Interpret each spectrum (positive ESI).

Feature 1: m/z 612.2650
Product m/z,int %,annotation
93.033,11,C6H5O+
106.042,6,
121.065,13,C8H9O+
125.060,7,C7H9O2+
131.050,8,C9H7O+
137.060,8,C8H9O2+
149.060,39,C9H9O2+
153.091,15,C9H13O2+
163.075,14,C10H11O2+
177.055,32,C10H9O3+
181.086,29,C10H13O3+
209.081,100,C11H13O4+
210.086,6,
339.124,9,
Interpretation: Likely formula C29H38O13 ([M+NH4]+, ion C29H42NO13+). Elutes at 2.8 min.

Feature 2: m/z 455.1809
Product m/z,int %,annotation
72.081,14,C4H10N+
98.060,17,C5H8NO+
115.086,12,C5H11N2O+
151.039,100,C8H7O3+
177.055,3,
189.055,4,
191.070,8,C11H11O3+
217.050,3,
272.055,7,C14H10NO5+ (C10H17NO2 lost)
275.162,4,
287.139,12,C16H19N2O3+ (C8H8O4 lost)
288.122,10,C16H18NO4+ (C8H9NO3 lost)
437.171,11,C24H25N2O6+ (H2O lost)
438.157,10,
455.178,20,precursor
Interpretation: Composition C24H27N2O7+; not identified further. Elutes at 2.8 min.

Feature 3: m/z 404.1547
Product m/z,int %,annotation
91.054,75,C7H7+
137.059,19,C8H9O2+
141.018,6,C6H5O4+
145.028,5,C9H5O2+
147.045,3,
177.054,20,C10H9O3+
193.086,100,C11H13O3+
194.089,4,
211.096,20,C11H15O4+ (C6H11NO6 lost)
Interpretation: Likely formula C17H22O10 ([M+NH4]+, ion C17H26NO10+). Elutes at 2.7 min.
Possible structures for C17H22O10 [M+NH4]+ (probability): 0.07 O=C(Cc1ccccc1)OCC(CO)OC1OC(C(=O)O)C(O)C(O)C1O (in silico) | 0.04 O=C(Cc1ccccc1)OCC(O)COC1OC(C(=O)O)C(O)C(O)C1O (in silico) | 0.89 other

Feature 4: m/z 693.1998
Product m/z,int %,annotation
177.015,6,C7H6NaO4+
192.039,100,C8H9NaO4+•
193.046,10,
354.092,3,
355.099,20,C14H20NaO9+
361.090,10,
531.146,23,C24H28NaO12+ (C6H10O5 lost)
693.198,40,precursor
Interpretation: Likely formula C30H38O17 ([M+Na]+, ion C30H38NaO17+). Elutes at 2.8 min.
Possible structures for C30H38O17 [M+Na]+ (probability): 0.13 COc1cc(C=CC(=O)OCC2OC(Oc3cc(OC)c(OC4OC(CO)C(O)C(O)C4O)c(OC)c3)C(O)C(O)C2O)ccc1O (in silico) | 0.87 other

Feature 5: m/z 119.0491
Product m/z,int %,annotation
58.066,9,
59.073,11,
65.039,9,C5H5+ (C3H2O lost)
91.054,100,C7H7+ (CO lost)
92.058,4,
119.049,75,precursor
Interpretation: Composition C8H7O+; not identified further. May be an in-source fragment. Elutes at 2.6 min.

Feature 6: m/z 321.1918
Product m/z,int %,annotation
81.034,10,C5H5O+
109.028,8,C6H5O2+
128.118,8,C6H14N3+ (C10H11NO3 lost)
145.029,23,C9H5O2+ (C7H20N4O lost)
177.055,100,C10H9O3+ (C6H16N4 lost)
178.058,3,
248.127,6,
304.165,4,
321.192,21,precursor
Interpretation: Likely formula C16H24N4O3 ([M+H]+, ion C16H25N4O3+). Class: Cinnamic acids and derivatives. Elutes at 2.6 min.
Possible structures for C16H24N4O3 [M+H]+ (probability): 0.20 CN=C(N)NCCCCNC(=O)C=Cc1ccc(O)c(OC)c1 (in silico) | 0.80 other

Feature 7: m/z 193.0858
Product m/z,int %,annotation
58.066,7,
79.054,5,C6H7+ (C5H6O3 lost)
91.054,10,C7H7+ benzyl/tropylium
103.054,4,C8H7+ (C3H6O3 lost)
105.070,76,C8H9+ (C3H4O3 lost)
115.054,11,C9H7+ (C2H6O3 lost)
119.086,6,C9H11+ (C2H2O3 lost)
133.028,6,C8H5O2+ (C3H8O lost)
133.065,84,C9H9O+ (C2H4O2 lost)
133.101,19,
134.068,4,
135.044,24,C8H7O2+ (C3H6O lost)
137.060,5,C8H9O2+ (C3H4O lost)
147.116,10,
161.060,100,C10H9O2+ (CH4O lost)
162.063,6,
175.112,14,
193.086,66,precursor
Interpretation: Sinapyl alcohol, C11H14O4, [M+H-H2O]+, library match (level 2). SMILES COc1cc(C=CCO)cc(OC)c1O. Elutes at 2.8 min.

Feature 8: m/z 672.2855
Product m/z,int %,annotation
85.028,11,C4H5O2+
97.029,4,
129.070,3,C10H9+
137.060,19,C8H9O2+
145.049,5,C6H9O4+
157.065,15,C11H9O+
174.068,4,
175.076,5,C11H11O2+
189.091,100,C12H13O2+
190.094,6,
207.102,62,C12H15O3+
208.106,4,
Interpretation: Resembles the [M+NH4]+ spectrum of Clemastanin B (COc1cc(CC2COC(c3ccc(OC4OC(CO)C(O)C(O)C4O)c(OC)c3)C2CO)ccc1OC1OC(CO)C(O)C(O)C1O, m/z 702.2968); the precursor differs by -CH2O. Ion C31H46NO15+, neutral C31H42O15. The scaffold is a hypothesis. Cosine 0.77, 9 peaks. Elutes at 2.7 min.

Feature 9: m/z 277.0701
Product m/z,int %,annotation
81.034,6,C5H5O+ (C9H8O5 lost)
105.034,4,C7H5O+ (C7H8O5 lost)
114.091,11,
131.118,45,
133.065,5,C9H9O+ (C5H4O5 lost)
140.047,12,C7H8O3+•
147.044,96,C9H7O2+ (C5H6O4 lost)
161.060,23,C10H9O2+ (C4H4O4 lost)
171.011,10,
193.086,4,C11H13O3+ (C3O3 lost)
205.050,6,C11H9O4+ (C3H4O2 lost)
219.066,5,C12H11O4+ (C2H2O2 lost)
221.080,6,C12H13O4+ (C2O2 lost)
231.066,4,C13H11O4+ (CH2O2 lost)
233.081,9,C13H13O4+ (CO2 lost)
249.075,100,C13H13O5+ (CO lost)
250.079,10,
277.070,21,precursor
Interpretation: Composition C14H13O6+; not identified further. Elutes at 2.8 min.

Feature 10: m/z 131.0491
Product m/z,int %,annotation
72.937,18,
90.948,7,
91.054,6,
103.054,100,C8H7+ (CO lost)
104.058,4,
107.950,4,
113.964,10,
125.961,4,
131.049,26,precursor
Interpretation: Composition C9H7O+; not identified further. May be an in-source fragment. Elutes at 2.6 min.

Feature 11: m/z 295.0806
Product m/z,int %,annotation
81.034,14,C5H5O+
107.049,13,C7H7O+ (C7H8O6 lost)
109.029,10,C6H5O2+ (C8H10O5 lost)
147.044,61,C9H7O2+ (C5H8O5 lost)
151.039,37,C8H7O3+ (C6H8O4 lost)
161.060,9,C10H9O2+ (C4H6O5 lost)
163.039,42,C9H7O3+ (C5H8O4 lost)
175.039,10,C10H7O3+ (C4H8O4 lost)
193.049,10,C10H9O4+ (C4H6O3 lost)
205.050,85,C11H9O4+ (C3H6O3 lost)
206.056,12,
207.064,14,C11H11O4+ (C3H4O3 lost)
211.060,100,C10H11O5+ (C4H4O2 lost)
221.060,12,
221.081,9,C12H13O4+ (C2H2O3 lost)
249.054,13,
249.075,51,C13H13O5+ (CH2O2 lost)
277.071,23,C14H13O6+ (H2O lost)
Interpretation: Composition C14H15O7+; not identified further. Elutes at 2.8 min.

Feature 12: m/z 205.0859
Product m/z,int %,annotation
91.054,4,C7H7+ (C5H6O3 lost)
103.054,14,C8H7+ (C4H6O3 lost)
115.054,14,C9H7+ (C3H6O3 lost)
117.070,42,C9H9+ (C3H4O3 lost)
131.049,4,C9H7O+ (C3H6O2 lost)
145.065,100,C10H9O+ (C2H4O2 lost)
146.068,5,
155.060,6,
161.059,5,C10H9O2+ (C2H4O lost)
173.060,71,C11H9O2+ (CH4O lost)
174.063,5,
175.075,5,
177.055,4,C10H9O3+ (C2H4 lost)
177.091,6,C11H13O2+ (CO lost)
190.062,9,
205.086,25,precursor
Interpretation: Level 3: related to the [M+H-H2O]+ ion of Sinapyl alcohol, COc1cc(C=CCO)cc(OC)c1O, with +C (+12.0000 Da). Ion formula C12H13O3+. Elutes at 2.8 min.

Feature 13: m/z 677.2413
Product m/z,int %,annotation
72.081,4,
145.029,6,C9H5O2+
159.042,64,C8H8NaO2+
163.040,6,C9H7O3+
177.055,42,C10H9O3+
185.041,19,C6H10NaO5+
203.115,4,
205.050,16,C11H9O4+
213.107,4,
215.035,4,C12H7O4+
215.068,61,C11H12NaO3+
248.128,4,
265.154,9,
387.109,4,C11H24NaO13+
515.188,67,C25H32NaO10+ (C6H10O5 lost)
544.940,4,
666.180,6,
677.240,100,precursor
Interpretation: Likely formula C31H42O15 ([M+Na]+, ion C31H42NaO15+). This ion alone may not settle the call. Elutes at 2.7 min.

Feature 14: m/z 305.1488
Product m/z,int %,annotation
72.081,11,C4H10N+
147.044,3,
157.029,6,
161.060,6,C10H9O2+ (C6H12N2O2 lost)
185.023,9,
186.055,8,C11H8NO2+ (C5H13NO2 lost)
189.055,6,C11H9O3+ (C5H12N2O lost)
190.086,3,
217.050,25,C12H9O4+ (C4H12N2 lost)
218.081,35,C12H12NO3+ (C4H9NO lost)
234.076,17,C12H12NO4+ (C4H9N lost)
246.076,40,C13H12NO4+ (C3H9N lost)
264.086,10,
288.123,100,C16H18NO4+ (NH3 lost)
289.126,8,
305.149,44,precursor
Interpretation: Likely formula C16H20N2O4 ([M+H]+, ion C16H21N2O4+). Elutes at 2.7 min.
Possible structures for C16H20N2O4 [M+H]+ (probability): 0.12 COc1cc(C=C2CC(=O)N(CCCCN)C2=O)ccc1O (in silico) | 0.88 other

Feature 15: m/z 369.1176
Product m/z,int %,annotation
57.034,5,C3H5O+
71.013,5,C3H3O2+
73.029,8,C3H5O2+
85.028,16,C4H5O2+
91.054,100,C7H7+
97.028,8,C5H5O2+
99.008,3,
103.039,4,
113.023,9,C5H5O3+
131.034,6,C5H7O4+
137.060,7,C8H9O2+
141.018,15,C6H5O4+
145.028,19,C9H5O2+
159.029,3,
177.055,70,C10H9O3+ (C7H12O6 lost)
178.058,4,
193.086,28,C11H13O3+ (C6H8O6 lost)
Interpretation: Likely formula C17H20O9 ([M+H]+, ion C17H21O9+). Elutes at 2.6 min.
Possible structures for C17H20O9 [M+H]+ (probability): 0.05 3-O-Feruloylquinic acid, COc1cc(C=CC(=O)OC2CC(O)(C(=O)O)CC(O)C2O)ccc1O | 0.05 4-Feruloylquinic acid, COc1cc(C=CC(=O)OC2C(O)CC(O)(C(=O)O)CC2O)ccc1O | 0.90 other

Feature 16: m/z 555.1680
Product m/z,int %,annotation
126.848,4,
141.052,15,C5H10NaO3+
185.043,6,C6H10NaO5+
199.057,5,C7H12NaO5+
227.054,6,C10H11O6+
232.070,80,C11H13NaO4+•
233.077,5,
243.047,5,C8H12NaO7+
271.041,16,
307.114,6,
335.110,7,C15H20NaO7+
359.311,4,
394.891,4,
424.249,4,
469.166,23,C20H30NaO11+ (C3H2O3 lost)
511.178,100,C22H32NaO12+ (CO2 lost)
512.181,6,
555.168,71,precursor
Interpretation: Likely formula C23H32O14 ([M+Na]+, ion C23H32NaO14+). Elutes at 2.8 min.
Possible structures for C23H32O14 [M+Na]+ (probability): 0.19 COc1cc(C=CCO)cc(OC)c1OC(CO)COC1OC(COC(=O)CC(=O)O)C(O)C(O)C1O (in silico) | 0.81 other

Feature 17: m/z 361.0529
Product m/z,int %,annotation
119.049,5,C8H7O+
147.044,100,C9H7O2+
169.025,40,C9H6NaO2+ (C6H8O7 lost)
181.050,5,C9H9O4+ (C6H5NaO5 lost)
197.006,4,C6H6NaO6+ (C9H8O3 lost)
207.065,5,C11H11O4+ (C4H3NaO5 lost)
215.016,88,C6H8NaO7+ (C9H6O2 lost)
250.112,3,
357.724,3,
361.052,12,precursor
Interpretation: Likely formula C15H14O9 ([M+Na]+, ion C15H14NaO9+). Elutes at 2.8 min.
Possible structures for C15H14O9 [M+Na]+ (probability): 0.10 2-O-acetyl-trans-coutaric acid, CC(=O)OC(C(=O)O)C(OC(=O)C=Cc1ccc(O)cc1)C(=O)O | 0.07 O=C(O)CC(C(=O)O)C(OC(=O)C=Cc1ccc(O)cc1)C(=O)O | 0.04 O=C(O)CC(CC(=O)O)(OC(=O)C=Cc1ccc(O)cc1)C(=O)O (in silico) | 0.79 other

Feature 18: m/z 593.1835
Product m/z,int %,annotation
52.921,3,
118.097,3,
137.903,3,
177.054,6,C10H9O3+
190.023,4,C8H7NaO4+•
205.047,30,C9H10NaO4+
250.081,23,C11H15NaO5+•
251.089,22,C11H16NaO5+
326.288,4,
365.086,11,C17H17O9+
447.331,4,
464.232,3,
593.183,100,precursor
Interpretation: Likely formula C26H34O14 ([M+Na]+, ion C26H34NaO14+). Elutes at 2.7 min.

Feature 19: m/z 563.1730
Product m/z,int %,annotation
167.032,1,C6H8NaO4+
177.053,2,C8H10NaO3+
178.175,1,
190.024,1,
205.047,22,C9H10NaO4+
235.056,2,
239.023,4,
240.026,1,
249.072,1,
250.081,18,C11H15NaO5+•
251.088,17,C11H16NaO5+
257.034,1,
274.095,1,
306.790,1,
335.074,9,C14H16NaO8+
362.835,1,
403.875,1,
563.173,100,precursor
Interpretation: Likely formula C25H32O13 ([M+Na]+, ion C25H32NaO13+). Elutes at 2.7 min.

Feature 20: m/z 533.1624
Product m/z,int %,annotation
137.059,2,C8H9O2+
177.054,3,C10H9O3+
191.054,2,
205.047,15,C9H10NaO4+
222.952,2,
225.946,2,
250.080,11,C11H15NaO5+•
251.089,16,C11H16NaO5+
272.159,2,
305.063,8,C13H14NaO7+
377.333,2,
440.514,2,
533.162,100,precursor
Interpretation: Likely formula C24H30O12 ([M+Na]+, ion C24H30NaO12+). Elutes at 2.7 min.

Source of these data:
Source given for the study: C57BL/6N
Instrument: Q Exactive
Latitude and longitude as deposited: 42.06 N, 87.67 W
Method: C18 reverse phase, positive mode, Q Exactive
Time: pre sleep deprivation
Material: rodent bedding
Extract: methanol-water (1:1)
Data set: ONR Primary - Stool
